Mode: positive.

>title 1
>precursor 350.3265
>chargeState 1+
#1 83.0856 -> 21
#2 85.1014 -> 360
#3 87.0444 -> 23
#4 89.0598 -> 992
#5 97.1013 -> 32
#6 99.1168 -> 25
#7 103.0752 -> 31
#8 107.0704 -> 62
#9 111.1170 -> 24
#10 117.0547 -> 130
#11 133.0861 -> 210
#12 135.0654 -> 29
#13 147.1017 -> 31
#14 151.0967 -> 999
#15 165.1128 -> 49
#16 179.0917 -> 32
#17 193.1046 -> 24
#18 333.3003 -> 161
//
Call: Ion C19H44NO4+, likely [M+NH4]+ of C19H40O4; structure open. Class: Organooxygen compounds. Elutes at 11.1 min.
Peaks:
- 333.3003: C19H41O4+ loss of NH3
- 165.1128: C7H17O4+
- 151.0967: C6H15O4+
- 117.0547: C5H9O3+
- 107.0704: C4H11O3+
- 85.1014: C6H13+
Candidates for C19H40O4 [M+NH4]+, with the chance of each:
- 2-[2-(2-tridecoxyethoxy)ethoxy]ethanol, CCCCCCCCCCCCCOCCOCCOCCO 0.48
- something else 0.52

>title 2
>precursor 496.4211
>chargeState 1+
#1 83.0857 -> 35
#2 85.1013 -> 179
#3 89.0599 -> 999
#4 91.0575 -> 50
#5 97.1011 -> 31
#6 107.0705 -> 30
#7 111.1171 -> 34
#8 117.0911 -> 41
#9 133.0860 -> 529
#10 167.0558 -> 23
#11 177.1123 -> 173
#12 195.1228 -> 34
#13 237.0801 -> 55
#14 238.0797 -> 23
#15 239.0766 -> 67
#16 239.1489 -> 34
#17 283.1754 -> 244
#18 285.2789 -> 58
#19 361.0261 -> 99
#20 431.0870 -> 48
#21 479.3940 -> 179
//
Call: Ion C26H58NO7+, likely [M+NH4]+ of C26H54O7; structure open. Class: Organooxygen compounds. Elutes at 11.4 min.
Peaks:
- 479.3940: C26H55O7+ loss of NH3
- 283.1754: C12H27O7+
- 117.0911: C6H13O2+
- 85.1013: C6H13+
Candidates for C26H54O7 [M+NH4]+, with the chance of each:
- 3,6,9,12,15,18-Hexaoxadotriacontan-1-ol, CCCCCCCCCCCCCCOCCOCCOCCOCCOCCOCCO 0.56
- something else 0.44

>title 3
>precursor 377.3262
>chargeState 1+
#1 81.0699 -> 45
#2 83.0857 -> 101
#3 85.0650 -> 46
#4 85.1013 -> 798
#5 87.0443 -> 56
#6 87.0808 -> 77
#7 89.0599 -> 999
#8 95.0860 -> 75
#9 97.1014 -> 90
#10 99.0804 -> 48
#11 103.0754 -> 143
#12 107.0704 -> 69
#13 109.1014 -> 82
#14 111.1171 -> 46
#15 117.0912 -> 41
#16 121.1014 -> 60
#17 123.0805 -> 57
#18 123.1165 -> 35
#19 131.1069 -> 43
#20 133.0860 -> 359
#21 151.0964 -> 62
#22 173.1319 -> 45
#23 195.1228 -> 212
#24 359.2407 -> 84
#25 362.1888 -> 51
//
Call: Ion C21H45O5+, likely [M+H]+ of C21H44O5; structure open. Class: Organooxygen compounds. Elutes at 11.2 min.
Peaks:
- 195.1228: C8H19O5+
- 173.1319: C13H17+
- 151.0964: C6H15O4+
- 131.1069: C7H15O2+
- 123.0805: C8H11O+
- 121.1014: C9H13+
- 117.0912: C6H13O2+
- 111.1171: C8H15+
- 109.1014: C8H13+
- 107.0704: C4H11O3+
- 103.0754: C5H11O2+
- 99.0804: C6H11O+
- 97.1014: C7H13+
- 95.0860: C7H11+
- 87.0808: C5H11O+
- 87.0443: C4H7O2+
- 85.1013: C6H13+
- 85.0650: C5H9O+
- 83.0857: C6H11+
- 81.0699: C6H9+

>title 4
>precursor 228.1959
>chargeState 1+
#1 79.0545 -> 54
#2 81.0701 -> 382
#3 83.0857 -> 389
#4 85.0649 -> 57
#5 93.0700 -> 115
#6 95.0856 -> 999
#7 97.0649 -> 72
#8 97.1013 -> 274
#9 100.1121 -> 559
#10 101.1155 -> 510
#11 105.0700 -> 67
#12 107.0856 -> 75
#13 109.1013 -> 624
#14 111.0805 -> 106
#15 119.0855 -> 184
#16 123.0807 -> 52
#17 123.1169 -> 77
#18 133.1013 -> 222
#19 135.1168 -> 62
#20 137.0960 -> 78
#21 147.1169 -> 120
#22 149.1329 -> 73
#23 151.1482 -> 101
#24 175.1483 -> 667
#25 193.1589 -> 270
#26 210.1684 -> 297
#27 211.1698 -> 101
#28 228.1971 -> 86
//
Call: Ion formula C13H26NO2+; adduct and structure open. Class: Fatty Acyls. Elutes at 11.4 min.
Peaks:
- 228.1971: precursor
- 193.1589: C13H21O+ loss of H2O + NH3
- 175.1483: C13H19+ loss of 2 H2O + NH3
- 151.1482: C11H19+ loss of C2H7NO2
- 149.1329: C11H17+ loss of C2H9NO2
- 147.1169: C11H15+ loss of C2H11NO2
- 135.1168: C10H15+ loss of C3H11NO2
- 133.1013: C10H13+ loss of C3H13NO2
- 123.1169: C9H15+
- 123.0807: C8H11O+
- 119.0855: C9H11+
- 111.0805: C7H11O+
- 109.1013: C8H13+
- 107.0856: C8H11+
- 105.0700: C8H9+
- 100.1121: C6H14N+
- 97.1013: C7H13+
- 97.0649: C6H9O+
- 95.0856: C7H11+
- 93.0700: C7H9+
- 85.0649: C5H9O+
- 83.0857: C6H11+
- 81.0701: C6H9+
- 79.0545: C6H7+

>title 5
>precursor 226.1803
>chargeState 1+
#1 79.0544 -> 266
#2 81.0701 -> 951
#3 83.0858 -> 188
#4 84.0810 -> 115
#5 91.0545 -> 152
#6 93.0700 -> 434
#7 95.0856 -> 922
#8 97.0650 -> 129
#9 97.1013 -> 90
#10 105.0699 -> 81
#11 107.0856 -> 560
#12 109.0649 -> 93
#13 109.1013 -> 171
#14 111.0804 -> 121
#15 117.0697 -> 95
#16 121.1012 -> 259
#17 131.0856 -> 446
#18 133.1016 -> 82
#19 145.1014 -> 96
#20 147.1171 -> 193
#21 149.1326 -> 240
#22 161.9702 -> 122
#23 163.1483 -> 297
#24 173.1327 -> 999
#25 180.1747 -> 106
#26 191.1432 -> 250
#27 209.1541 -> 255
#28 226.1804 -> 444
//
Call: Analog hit: Brassylic acid | O=C(O)CCCCCCCCCCCC(=O)O | [M+H-H2O]+ | delta -0.9840 | +HN -O. Ion formula C13H24NO2+. Likely change: O replaced by NH (such as acid to amide). The link is tentative. Elutes at 11.4 min.
Peaks:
- 226.1804: precursor
- 209.1541: C13H21O2+ loss of NH3
- 191.1432: C13H19O+ loss of H2O + NH3
- 180.1747: C12H22N+ loss of CH2O2
- 173.1327: C13H17+ loss of 2 H2O + NH3
- 163.1483: C12H19+ loss of CH5NO2
- 149.1326: C11H17+ loss of C2H7NO2
- 147.1171: C11H15+ loss of C2H9NO2
- 145.1014: C11H13+ loss of C2H11NO2
- 131.0856: C10H11+ loss of C3H13NO2
- 121.1012: C9H13+
- 117.0697: C9H9+
- 111.0804: C7H11O+
- 109.1013: C8H13+
- 107.0856: C8H11+
- 105.0699: C8H9+
- 97.1013: C7H13+
- 97.0650: C6H9O+
- 95.0856: C7H11+
- 93.0700: C7H9+
- 91.0545: C7H7+
- 84.0810: C5H10N+
- 83.0858: C6H11+
- 81.0701: C6H9+
- 79.0544: C6H7+

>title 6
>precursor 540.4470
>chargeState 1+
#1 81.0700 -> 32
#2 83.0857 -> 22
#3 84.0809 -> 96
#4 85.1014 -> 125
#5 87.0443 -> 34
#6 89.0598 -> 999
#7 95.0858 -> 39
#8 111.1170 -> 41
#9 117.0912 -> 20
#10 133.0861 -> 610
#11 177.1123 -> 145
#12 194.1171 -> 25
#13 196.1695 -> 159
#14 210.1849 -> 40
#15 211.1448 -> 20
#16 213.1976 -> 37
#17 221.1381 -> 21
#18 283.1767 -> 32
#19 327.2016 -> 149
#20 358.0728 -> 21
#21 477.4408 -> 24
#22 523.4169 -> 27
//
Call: Ion C28H62NO8+, likely [M+NH4]+ of C28H58O8; structure open. Class: Organooxygen compounds. Elutes at 11.4 min.
Peaks:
- 327.2016: C14H31O8+
- 210.1849: C13H24NO+
- 196.1695: C12H22NO+
- 111.1170: C8H15+
- 85.1014: C6H13+
Candidates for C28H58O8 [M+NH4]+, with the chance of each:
- CCCCCCCCCCCCCCOCCOCCOCCOCCOCCOCCOCCO 0.46
- something else 0.54

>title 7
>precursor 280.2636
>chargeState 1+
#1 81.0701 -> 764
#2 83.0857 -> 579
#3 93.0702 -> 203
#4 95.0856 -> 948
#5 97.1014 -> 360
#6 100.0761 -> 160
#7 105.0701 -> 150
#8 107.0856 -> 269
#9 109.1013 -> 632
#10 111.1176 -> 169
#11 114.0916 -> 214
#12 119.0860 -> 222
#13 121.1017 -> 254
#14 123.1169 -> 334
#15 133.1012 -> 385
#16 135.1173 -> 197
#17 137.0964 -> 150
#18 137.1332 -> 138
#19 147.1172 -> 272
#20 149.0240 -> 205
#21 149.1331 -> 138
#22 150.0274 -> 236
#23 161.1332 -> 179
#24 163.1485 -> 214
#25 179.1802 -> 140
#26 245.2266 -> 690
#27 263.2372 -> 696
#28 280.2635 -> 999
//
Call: Ion formula C18H34NO+; adduct and structure open. Elutes at 11.2 min.
Peaks:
- 280.2635: precursor
- 263.2372: C18H31O+ loss of NH3
- 245.2266: C18H29+ loss of H2O + NH3
- 179.1802: C13H23+
- 163.1485: C12H19+
- 149.1331: C11H17+
- 147.1172: C11H15+
- 137.1332: C10H17+
- 137.0964: C9H13O+
- 135.1173: C10H15+
- 133.1012: C10H13+
- 123.1169: C9H15+
- 121.1017: C9H13+
- 119.0860: C9H11+
- 114.0916: C6H12NO+
- 111.1176: C8H15+
- 109.1013: C8H13+
- 107.0856: C8H11+
- 105.0701: C8H9+
- 100.0761: C5H10NO+
- 97.1014: C7H13+
- 95.0856: C7H11+
- 93.0702: C7H9+
- 83.0857: C6H11+
- 81.0701: C6H9+

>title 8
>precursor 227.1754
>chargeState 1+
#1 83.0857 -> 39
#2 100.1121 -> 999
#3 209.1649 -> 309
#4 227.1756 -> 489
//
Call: Ion formula C12H23N2O2+; adduct and structure open. Elutes at 11.1 min.
Peaks:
- 227.1756: precursor
- 209.1649: C12H21N2O+ loss of H2O
- 100.1121: C6H14N+

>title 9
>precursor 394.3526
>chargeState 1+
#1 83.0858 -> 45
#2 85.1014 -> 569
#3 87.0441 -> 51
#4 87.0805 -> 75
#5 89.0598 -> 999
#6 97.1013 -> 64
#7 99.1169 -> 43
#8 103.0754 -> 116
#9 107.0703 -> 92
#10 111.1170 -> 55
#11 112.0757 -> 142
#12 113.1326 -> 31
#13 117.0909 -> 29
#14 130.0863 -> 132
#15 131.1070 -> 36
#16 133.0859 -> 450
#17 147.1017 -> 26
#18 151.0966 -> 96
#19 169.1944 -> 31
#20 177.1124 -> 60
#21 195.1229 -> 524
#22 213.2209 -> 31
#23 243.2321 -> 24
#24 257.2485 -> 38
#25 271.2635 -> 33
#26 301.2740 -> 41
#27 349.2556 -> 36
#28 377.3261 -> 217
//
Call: Ion C21H48NO5+, likely [M+NH4]+ of C21H44O5; structure open. Class: Organooxygen compounds. Elutes at 11.3 min.
Peaks:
- 377.3261: C21H45O5+ loss of NH3
- 301.2740: C18H37O3+ loss of C3H11NO2
- 195.1229: C8H19O5+
- 151.0966: C6H15O4+
- 111.1170: C8H15+
- 107.0703: C4H11O3+
- 103.0754: C5H11O2+
- 99.1169: C7H15+
- 97.1013: C7H13+
- 87.0805: C5H11O+
- 87.0441: C4H7O2+
- 85.1014: C6H13+
- 83.0858: C6H11+
Candidates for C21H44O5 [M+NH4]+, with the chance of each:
- 2-[2-[2-(2-tridecoxyethoxy)ethoxy]ethoxy]ethanol, CCCCCCCCCCCCCOCCOCCOCCOCCO 0.27
- CCCCCCCCCCCCOCCCOCCOCCOCCO (in silico) 0.04
- something else 0.69

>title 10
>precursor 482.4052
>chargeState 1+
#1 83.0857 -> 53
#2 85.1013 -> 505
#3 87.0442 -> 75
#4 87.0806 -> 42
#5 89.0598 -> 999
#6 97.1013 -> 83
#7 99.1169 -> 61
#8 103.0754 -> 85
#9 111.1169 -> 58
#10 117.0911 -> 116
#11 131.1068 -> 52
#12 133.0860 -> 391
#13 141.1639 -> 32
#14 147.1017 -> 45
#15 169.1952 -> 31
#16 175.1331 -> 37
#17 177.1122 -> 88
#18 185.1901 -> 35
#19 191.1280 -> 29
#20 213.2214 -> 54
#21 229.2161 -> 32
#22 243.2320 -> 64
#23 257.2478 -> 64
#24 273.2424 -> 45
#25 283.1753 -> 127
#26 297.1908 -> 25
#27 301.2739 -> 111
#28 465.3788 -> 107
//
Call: Ion C25H56NO7+, likely [M+NH4]+ of C25H52O7; structure open. Class: Organooxygen compounds. Elutes at 11.1 min.
Peaks:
- 465.3788: C25H53O7+ loss of NH3
- 283.1753: C12H27O7+
- 257.2478: C16H33O2+
- 243.2320: C15H31O2+
- 213.2214: C14H29O+
- 147.1017: C7H15O3+
- 131.1068: C7H15O2+
- 117.0911: C6H13O2+
- 111.1169: C8H15+
- 103.0754: C5H11O2+
- 99.1169: C7H15+
- 97.1013: C7H13+
- 87.0806: C5H11O+
- 87.0442: C4H7O2+
- 85.1013: C6H13+
- 83.0857: C6H11+
Candidates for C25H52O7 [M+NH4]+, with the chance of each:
- CCCCCCCCCCCCCOCCOCCOCCOCCOCCOCCO 0.30
- CC(C)CCCCCCCCCCOCCOCCOCCOCCOCCOCCO 0.09
- something else 0.61

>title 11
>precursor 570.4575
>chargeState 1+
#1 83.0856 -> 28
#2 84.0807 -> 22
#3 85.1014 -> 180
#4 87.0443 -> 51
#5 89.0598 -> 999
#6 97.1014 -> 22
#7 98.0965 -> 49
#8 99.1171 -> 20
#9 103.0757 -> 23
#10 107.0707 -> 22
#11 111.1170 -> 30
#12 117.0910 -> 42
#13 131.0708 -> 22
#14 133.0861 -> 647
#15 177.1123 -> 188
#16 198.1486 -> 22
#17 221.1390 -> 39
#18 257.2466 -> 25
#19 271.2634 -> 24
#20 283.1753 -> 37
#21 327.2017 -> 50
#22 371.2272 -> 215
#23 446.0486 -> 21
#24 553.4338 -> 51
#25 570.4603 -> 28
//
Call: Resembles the [M+NH4]+ spectrum of Polidocanol (CCCCCCCCCCCCOCCOCCOCCOCCOCCOCCOCCOCCOCCO, m/z 600.4681); the precursor differs by -CH2O. That gives C29H60O9 ([M+NH4]+). The formula is firmer than the structure. Elutes at 11.2 min.
Peaks:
- 570.4603: precursor
- 371.2272: C16H35O9+
- 327.2017: C14H31O8+
- 283.1753: C12H27O7+
- 271.2634: C17H35O2+
- 221.1390: C10H21O5+
- 177.1123: C8H17O4+
- 133.0861: C6H13O3+
- 131.0708: C6H11O3+
- 117.0910: C6H13O2+
- 111.1170: C8H15+
- 107.0707: C4H11O3+
- 103.0757: C5H11O2+
- 99.1171: C7H15+
- 97.1014: C7H13+
- 89.0598: C4H9O2+
- 87.0443: C4H7O2+
- 85.1014: C6H13+
- 83.0856: C6H11+

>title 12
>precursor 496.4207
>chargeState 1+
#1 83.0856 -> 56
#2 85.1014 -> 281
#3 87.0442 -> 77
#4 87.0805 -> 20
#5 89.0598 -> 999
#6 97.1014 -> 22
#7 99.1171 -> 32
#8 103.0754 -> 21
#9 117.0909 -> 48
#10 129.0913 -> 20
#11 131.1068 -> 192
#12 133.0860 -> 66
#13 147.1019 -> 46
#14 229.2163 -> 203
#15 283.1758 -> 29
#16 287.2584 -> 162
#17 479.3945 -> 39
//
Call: Ion C26H58NO7+, likely [M+NH4]+ of C26H54O7; structure open. Class: Organooxygen compounds. Elutes at 11.2 min.
Peaks:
- 229.2163: C14H29O2+
- 147.1019: C7H15O3+
- 131.1068: C7H15O2+
- 117.0909: C6H13O2+
- 87.0442: C4H7O2+
- 85.1014: C6H13+
- 83.0856: C6H11+

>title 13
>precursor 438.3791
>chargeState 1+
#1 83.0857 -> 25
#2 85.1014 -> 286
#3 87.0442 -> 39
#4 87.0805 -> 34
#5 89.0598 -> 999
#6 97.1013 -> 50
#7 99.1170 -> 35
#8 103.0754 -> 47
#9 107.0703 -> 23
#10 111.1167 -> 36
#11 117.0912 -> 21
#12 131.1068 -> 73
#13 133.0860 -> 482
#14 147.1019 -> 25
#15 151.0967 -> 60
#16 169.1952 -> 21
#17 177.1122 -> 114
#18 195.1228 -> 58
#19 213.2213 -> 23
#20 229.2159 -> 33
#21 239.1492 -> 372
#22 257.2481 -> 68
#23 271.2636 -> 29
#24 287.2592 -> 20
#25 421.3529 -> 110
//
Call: Ion C23H52NO6+, likely [M+NH4]+ of C23H48O6; structure open. Class: Organooxygen compounds. Elutes at 11.3 min.
Peaks:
- 421.3529: C23H49O6+ loss of NH3
- 239.1492: C10H23O6+
- 195.1228: C8H19O5+
- 151.0967: C6H15O4+
- 131.1068: C7H15O2+
- 103.0754: C5H11O2+
- 97.1013: C7H13+
- 85.1014: C6H13+
Candidates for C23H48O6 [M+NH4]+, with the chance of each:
- 2-[2-[2-[2-(2-tridecoxyethoxy)ethoxy]ethoxy]ethoxy]ethanol, CCCCCCCCCCCCCOCCOCCOCCOCCOCCO 0.30
- something else 0.70

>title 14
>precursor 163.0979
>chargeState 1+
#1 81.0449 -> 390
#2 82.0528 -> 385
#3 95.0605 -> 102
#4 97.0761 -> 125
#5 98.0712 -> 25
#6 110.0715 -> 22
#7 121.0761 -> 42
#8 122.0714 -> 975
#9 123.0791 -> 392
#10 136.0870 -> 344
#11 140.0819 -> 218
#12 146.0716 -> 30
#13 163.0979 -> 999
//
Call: Ion formula C8H11N4+; adduct and structure open. Elutes at 11.5 min.
Peaks:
- 163.0979: precursor
- 136.0870: C7H10N3+ loss of HCN
- 123.0791: C6H9N3+•
- 122.0714: C6H8N3+ loss of C2H3N
- 121.0761: C7H9N2+ loss of CH2N2
- 97.0761: C5H9N2+ loss of C3H2N2
- 95.0605: C5H7N2+ loss of C3H4N2
- 81.0449: C4H5N2+ loss of C4H6N2

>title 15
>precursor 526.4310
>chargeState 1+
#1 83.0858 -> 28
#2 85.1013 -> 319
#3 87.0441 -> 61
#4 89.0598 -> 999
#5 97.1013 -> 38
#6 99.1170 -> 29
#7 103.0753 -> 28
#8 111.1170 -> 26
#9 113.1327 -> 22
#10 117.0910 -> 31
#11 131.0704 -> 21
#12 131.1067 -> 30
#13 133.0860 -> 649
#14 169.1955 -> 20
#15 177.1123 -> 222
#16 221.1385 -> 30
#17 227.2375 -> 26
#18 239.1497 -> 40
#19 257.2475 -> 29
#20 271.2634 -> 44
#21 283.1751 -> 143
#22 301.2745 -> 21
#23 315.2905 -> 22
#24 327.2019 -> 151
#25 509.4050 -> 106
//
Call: Ion C27H60NO8+, likely [M+NH4]+ of C27H56O8; structure open. Class: Organooxygen compounds. Elutes at 11.2 min.
Peaks:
- 509.4050: C27H57O8+ loss of NH3
- 327.2019: C14H31O8+
- 283.1751: C12H27O7+
- 271.2634: C17H35O2+
- 239.1497: C10H23O6+
- 87.0441: C4H7O2+
- 85.1013: C6H13+
Candidates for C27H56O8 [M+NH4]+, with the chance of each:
- CCCCCCCCCCCCCOCCOCCOCCOCCOCCOCCOCCO 0.19
- CCCCCCCCCCCC(C)OCCOCCOCCOCCOCCOCCOCCO (in silico) 0.10
- something else 0.71

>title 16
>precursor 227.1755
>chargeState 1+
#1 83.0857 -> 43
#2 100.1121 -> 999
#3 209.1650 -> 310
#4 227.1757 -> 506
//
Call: Ion formula C12H23N2O2+; adduct and structure open. Elutes at 11.3 min.
Peaks:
- 227.1757: precursor
- 209.1650: C12H21N2O+ loss of H2O
- 100.1121: C6H14N+
- 83.0857: C6H11+

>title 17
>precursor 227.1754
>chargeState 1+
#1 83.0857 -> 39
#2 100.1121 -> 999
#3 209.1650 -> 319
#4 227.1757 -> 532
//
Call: Ion formula C12H23N2O2+; adduct and structure open. Elutes at 11.2 min.
Peaks:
- 227.1757: precursor
- 209.1650: C12H21N2O+ loss of H2O
- 100.1121: C6H14N+

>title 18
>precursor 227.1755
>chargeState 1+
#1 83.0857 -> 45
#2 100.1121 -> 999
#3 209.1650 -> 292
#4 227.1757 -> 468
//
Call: Ion formula C12H23N2O2+; adduct and structure open. Elutes at 11.4 min.
Peaks:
- 227.1757: precursor
- 209.1650: C12H21N2O+ loss of H2O
- 100.1121: C6H14N+
- 83.0857: C6H11+

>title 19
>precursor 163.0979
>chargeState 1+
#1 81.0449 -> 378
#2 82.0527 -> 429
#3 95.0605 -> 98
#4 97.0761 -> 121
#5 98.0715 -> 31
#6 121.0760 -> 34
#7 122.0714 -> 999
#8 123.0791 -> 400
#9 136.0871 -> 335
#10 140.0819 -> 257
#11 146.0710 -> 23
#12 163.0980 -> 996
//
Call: Ion formula C8H11N4+; adduct and structure open. Elutes at 11.3 min.
Peaks:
- 163.0980: precursor
- 136.0871: C7H10N3+ loss of HCN
- 123.0791: C6H9N3+•
- 122.0714: C6H8N3+ loss of C2H3N
- 97.0761: C5H9N2+ loss of C3H2N2
- 95.0605: C5H7N2+ loss of C3H4N2
- 81.0449: C4H5N2+ loss of C4H6N2

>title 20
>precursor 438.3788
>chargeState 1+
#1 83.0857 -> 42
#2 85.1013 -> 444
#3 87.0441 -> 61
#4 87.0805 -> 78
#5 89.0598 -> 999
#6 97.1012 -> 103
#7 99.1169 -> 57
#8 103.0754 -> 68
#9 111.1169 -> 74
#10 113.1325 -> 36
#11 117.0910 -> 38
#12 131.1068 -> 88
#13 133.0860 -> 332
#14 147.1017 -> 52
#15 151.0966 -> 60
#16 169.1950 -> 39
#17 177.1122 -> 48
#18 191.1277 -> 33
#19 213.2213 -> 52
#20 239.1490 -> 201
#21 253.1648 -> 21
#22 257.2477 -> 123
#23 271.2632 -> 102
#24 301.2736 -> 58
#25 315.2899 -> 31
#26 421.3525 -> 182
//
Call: Ion C23H52NO6+, likely [M+NH4]+ of C23H48O6; structure open. Class: Organooxygen compounds. Elutes at 11.2 min.
Peaks:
- 421.3525: C23H49O6+ loss of NH3
- 239.1490: C10H23O6+
- 213.2213: C14H29O+
- 151.0966: C6H15O4+
- 147.1017: C7H15O3+
- 131.1068: C7H15O2+
- 111.1169: C8H15+
- 103.0754: C5H11O2+
- 99.1169: C7H15+
- 97.1012: C7H13+
- 87.0805: C5H11O+
- 87.0441: C4H7O2+
- 85.1013: C6H13+
- 83.0857: C6H11+
Candidates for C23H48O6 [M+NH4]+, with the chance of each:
- 2-[2-[2-[2-(2-tridecoxyethoxy)ethoxy]ethoxy]ethoxy]ethanol, CCCCCCCCCCCCCOCCOCCOCCOCCOCCO 0.30
- something else 0.70

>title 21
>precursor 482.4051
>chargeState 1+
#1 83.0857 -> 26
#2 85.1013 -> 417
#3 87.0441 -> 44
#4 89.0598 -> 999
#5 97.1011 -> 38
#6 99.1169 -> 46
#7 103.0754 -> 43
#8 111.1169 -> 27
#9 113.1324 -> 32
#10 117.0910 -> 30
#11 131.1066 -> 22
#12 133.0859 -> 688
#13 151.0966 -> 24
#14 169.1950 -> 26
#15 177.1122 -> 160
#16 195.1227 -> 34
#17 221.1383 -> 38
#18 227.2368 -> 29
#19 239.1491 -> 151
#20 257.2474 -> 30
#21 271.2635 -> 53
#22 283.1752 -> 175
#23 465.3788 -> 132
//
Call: Ion C25H56NO7+, likely [M+NH4]+ of C25H52O7; structure open. Class: Organooxygen compounds. Elutes at 11.2 min.
Peaks:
- 465.3788: C25H53O7+ loss of NH3
- 283.1752: C12H27O7+
- 239.1491: C10H23O6+
- 103.0754: C5H11O2+
- 99.1169: C7H15+
- 87.0441: C4H7O2+
- 85.1013: C6H13+
Candidates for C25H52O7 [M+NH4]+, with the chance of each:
- CCCCCCCCCCCCCOCCOCCOCCOCCOCCOCCO 0.30
- CC(C)CCCCCCCCCCOCCOCCOCCOCCOCCOCCO 0.09
- something else 0.61

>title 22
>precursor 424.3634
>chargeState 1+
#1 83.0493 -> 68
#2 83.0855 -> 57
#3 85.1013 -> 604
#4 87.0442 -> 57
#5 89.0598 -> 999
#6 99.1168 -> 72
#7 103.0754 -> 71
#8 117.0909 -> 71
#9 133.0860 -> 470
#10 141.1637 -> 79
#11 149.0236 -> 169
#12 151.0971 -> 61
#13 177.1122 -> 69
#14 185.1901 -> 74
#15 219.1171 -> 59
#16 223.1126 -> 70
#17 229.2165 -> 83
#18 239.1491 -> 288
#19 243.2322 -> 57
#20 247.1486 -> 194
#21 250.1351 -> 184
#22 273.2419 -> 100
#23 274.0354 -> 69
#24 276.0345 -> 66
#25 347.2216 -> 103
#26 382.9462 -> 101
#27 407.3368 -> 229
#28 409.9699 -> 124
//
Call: Ion C22H50NO6+, likely [M+NH4]+ of C22H46O6; structure open. Class: Organooxygen compounds. Elutes at 11.1 min.
Peaks:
- 407.3368: C22H47O6+ loss of NH3
- 239.1491: C10H23O6+
- 229.2165: C14H29O2+
- 185.1901: C12H25O+
- 151.0971: C6H15O4+
- 141.1637: C10H21+
- 117.0909: C6H13O2+
- 103.0754: C5H11O2+
- 99.1168: C7H15+
- 87.0442: C4H7O2+
- 85.1013: C6H13+
- 83.0855: C6H11+
- 83.0493: C5H7O+
Candidates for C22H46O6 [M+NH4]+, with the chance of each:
- Laureth-5, CCCCCCCCCCCCOCCOCCOCCOCCOCCO 0.30
- CCCCCCCCCCOCCOCCOCCOCCOCCOCC 0.22
- something else 0.48

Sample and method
Source given for the study: environmental samples
Acquired on: Q Exactive
Study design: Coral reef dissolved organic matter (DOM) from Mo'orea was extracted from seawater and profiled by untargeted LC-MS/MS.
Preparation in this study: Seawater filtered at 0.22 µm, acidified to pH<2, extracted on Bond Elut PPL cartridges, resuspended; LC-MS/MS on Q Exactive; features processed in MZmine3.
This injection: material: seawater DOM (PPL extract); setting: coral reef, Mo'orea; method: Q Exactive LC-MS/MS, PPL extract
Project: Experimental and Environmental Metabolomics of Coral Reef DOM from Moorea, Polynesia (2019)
